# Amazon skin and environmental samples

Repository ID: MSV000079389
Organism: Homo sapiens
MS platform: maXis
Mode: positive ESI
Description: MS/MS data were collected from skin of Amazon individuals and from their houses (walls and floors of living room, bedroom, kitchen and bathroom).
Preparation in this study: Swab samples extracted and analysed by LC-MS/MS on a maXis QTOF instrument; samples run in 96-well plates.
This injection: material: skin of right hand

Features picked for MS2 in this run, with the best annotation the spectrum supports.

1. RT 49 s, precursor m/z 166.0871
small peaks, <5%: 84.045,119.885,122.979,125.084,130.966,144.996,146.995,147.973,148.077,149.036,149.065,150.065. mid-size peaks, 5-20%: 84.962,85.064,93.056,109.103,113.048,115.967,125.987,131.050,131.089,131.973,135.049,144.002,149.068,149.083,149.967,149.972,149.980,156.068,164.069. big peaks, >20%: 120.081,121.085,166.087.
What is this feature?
C9H12NO2+; most likely C9H11NO2 as [M+H]+. No structure assigned.
Structure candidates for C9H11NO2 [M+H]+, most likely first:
- 0.32 Phenylalanine, NC(Cc1ccccc1)C(=O)O
- 0.68 something else
Peak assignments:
- m/z 166.087 C9H12NO2+ precursor
- m/z 131.050 C9H7O+ loss of H2O + NH3
- m/z 120.081 C8H10N+ loss of CH2O2
- m/z 85.064 C5H9O+ loss of C4H3NO

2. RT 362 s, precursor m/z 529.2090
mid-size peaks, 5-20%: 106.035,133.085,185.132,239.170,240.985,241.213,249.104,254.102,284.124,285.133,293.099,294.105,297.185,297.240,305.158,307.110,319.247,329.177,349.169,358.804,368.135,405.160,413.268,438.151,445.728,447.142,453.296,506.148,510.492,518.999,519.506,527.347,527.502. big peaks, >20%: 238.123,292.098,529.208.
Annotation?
Asperphenamate, O=C(NC(COC(=O)C(Cc1ccccc1)NC(=O)c1ccccc1)Cc1ccccc1)c1ccccc1; C32H30N2O4, [M+Na]+. No standard was run.
Structure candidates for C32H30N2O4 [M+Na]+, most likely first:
- 1.00 Asperphenamate, O=C(NC(COC(=O)C(Cc1ccccc1)NC(=O)c1ccccc1)Cc1ccccc1)c1ccccc1
- 0.00 something else
Peak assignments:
- m/z 529.208 C32H30N2NaO4+ precursor
- m/z 447.142 C27H22NNaO4+•
- m/z 438.151 C31H20NO2+ loss of CH10NNaO2
- m/z 297.185 C20H25O2+
- m/z 294.105 C22H14O+•
- m/z 292.098 C18H14NO3+
- m/z 285.133 C15H20NNaO3+•
- m/z 254.102 C13H15N2NaO2+•
- m/z 249.104 C16H13N2O+
- m/z 238.123 C16H16NO+ (piece *CC(Cc1ccccc1)NC(=O)c1ccccc1)
- m/z 185.132 C14H17+

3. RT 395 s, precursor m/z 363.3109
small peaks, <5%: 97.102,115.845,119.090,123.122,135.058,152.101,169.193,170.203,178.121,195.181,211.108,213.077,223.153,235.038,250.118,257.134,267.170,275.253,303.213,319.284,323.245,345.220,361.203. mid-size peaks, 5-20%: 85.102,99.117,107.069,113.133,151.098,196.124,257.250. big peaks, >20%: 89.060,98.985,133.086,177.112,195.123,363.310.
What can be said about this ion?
Ion formula C20H43O5+; adduct and structure open. Likely class: Organooxygen compounds. Possibly formed in the source.
Peak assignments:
- m/z 363.310 C20H43O5+ precursor
- m/z 319.284 C18H39O4+ loss of C2H4O
- m/z 223.153 C10H23O5+
- m/z 195.123 C8H19O5+
- m/z 113.133 C8H17+
- m/z 107.069 C4H11O3+
- m/z 99.117 C7H15+
- m/z 97.102 C7H13+
- m/z 85.102 C6H13+

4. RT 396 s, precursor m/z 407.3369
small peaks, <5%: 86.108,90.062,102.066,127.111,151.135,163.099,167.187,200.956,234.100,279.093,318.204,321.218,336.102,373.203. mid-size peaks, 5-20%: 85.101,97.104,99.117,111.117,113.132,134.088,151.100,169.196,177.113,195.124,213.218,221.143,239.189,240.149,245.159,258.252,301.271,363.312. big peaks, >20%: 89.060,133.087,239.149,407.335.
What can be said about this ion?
Formula C22H46O6, ion [M+H]+. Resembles Laureth-5 (CCCCCCCCCCCCOCCOCCOCCOCCOCCO) but not peak for peak; possibly an isomer. Branching and double-bond position are not determined by this spectrum. Compound class: Organic oxygen compounds > Organooxygen compounds.
Peak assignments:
- m/z 407.335 C22H47O6+ precursor
- m/z 239.149 C10H23O6+
- m/z 195.124 C8H19O5+
- m/z 113.132 C8H17+
- m/z 111.117 C8H15+
- m/z 99.117 C7H15+
- m/z 85.101 C6H13+

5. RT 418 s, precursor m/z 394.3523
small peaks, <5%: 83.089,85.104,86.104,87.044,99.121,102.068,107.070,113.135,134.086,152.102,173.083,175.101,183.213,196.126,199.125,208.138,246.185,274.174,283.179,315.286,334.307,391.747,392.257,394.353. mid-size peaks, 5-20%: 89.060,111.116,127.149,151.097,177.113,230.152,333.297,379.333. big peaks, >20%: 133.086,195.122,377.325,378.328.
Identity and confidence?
C21H48NO5+; most likely C21H44O5 as [M+NH4]+. No structure assigned. Likely class: Organooxygen compounds.
Structure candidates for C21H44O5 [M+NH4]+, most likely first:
- 0.24 2-[2-[2-(2-tridecoxyethoxy)ethoxy]ethoxy]ethanol, CCCCCCCCCCCCCOCCOCCOCCOCCO
- 0.10 2-[2-[2-[2-(11-methyldodecoxy)ethoxy]ethoxy]ethoxy]ethanol, CC(C)CCCCCCCCCCOCCOCCOCCOCCO
- 0.03 CCCCCCCCCC(C)CCOCCOCCOCCOCCO (in silico)
- 0.63 something else
Peak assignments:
- m/z 394.353 C21H48NO5+ precursor
- m/z 377.325 C21H45O5+ loss of NH3
- m/z 195.122 C8H19O5+
- m/z 151.097 C6H15O4+
- m/z 127.149 C9H19+
- m/z 111.116 C8H15+
- m/z 107.070 C4H11O3+

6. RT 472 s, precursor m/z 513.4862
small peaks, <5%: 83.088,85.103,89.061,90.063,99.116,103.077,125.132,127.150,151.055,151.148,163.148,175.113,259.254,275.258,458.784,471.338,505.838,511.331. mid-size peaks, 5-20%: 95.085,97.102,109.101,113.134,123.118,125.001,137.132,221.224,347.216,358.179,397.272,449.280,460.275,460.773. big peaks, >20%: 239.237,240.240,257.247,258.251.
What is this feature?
Ion formula C32H65O4+; adduct and structure open.
Peak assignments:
- m/z 275.258 C16H35O3+
- m/z 257.247 C16H33O2+
- m/z 239.237 C16H31O+
- m/z 137.132 C10H17+
- m/z 123.118 C9H15+
- m/z 109.101 C8H13+
- m/z 97.102 C7H13+
- m/z 95.085 C7H11+

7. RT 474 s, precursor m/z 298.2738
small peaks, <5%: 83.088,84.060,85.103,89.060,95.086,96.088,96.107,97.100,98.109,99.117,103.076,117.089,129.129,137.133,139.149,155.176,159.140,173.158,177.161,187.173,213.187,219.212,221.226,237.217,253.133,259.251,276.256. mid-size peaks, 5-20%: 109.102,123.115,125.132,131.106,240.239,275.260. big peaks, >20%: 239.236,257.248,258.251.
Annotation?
Ion formula C18H36NO2+; adduct and structure open.
Peak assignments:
- m/z 257.248 C16H33O2+ loss of C2H3N
- m/z 239.236 C16H31O+ loss of C2H5NO
- m/z 131.106 C7H15O2+
- m/z 125.132 C9H17+
- m/z 109.102 C8H13+
- m/z 103.076 C5H11O2+
- m/z 99.117 C7H15+
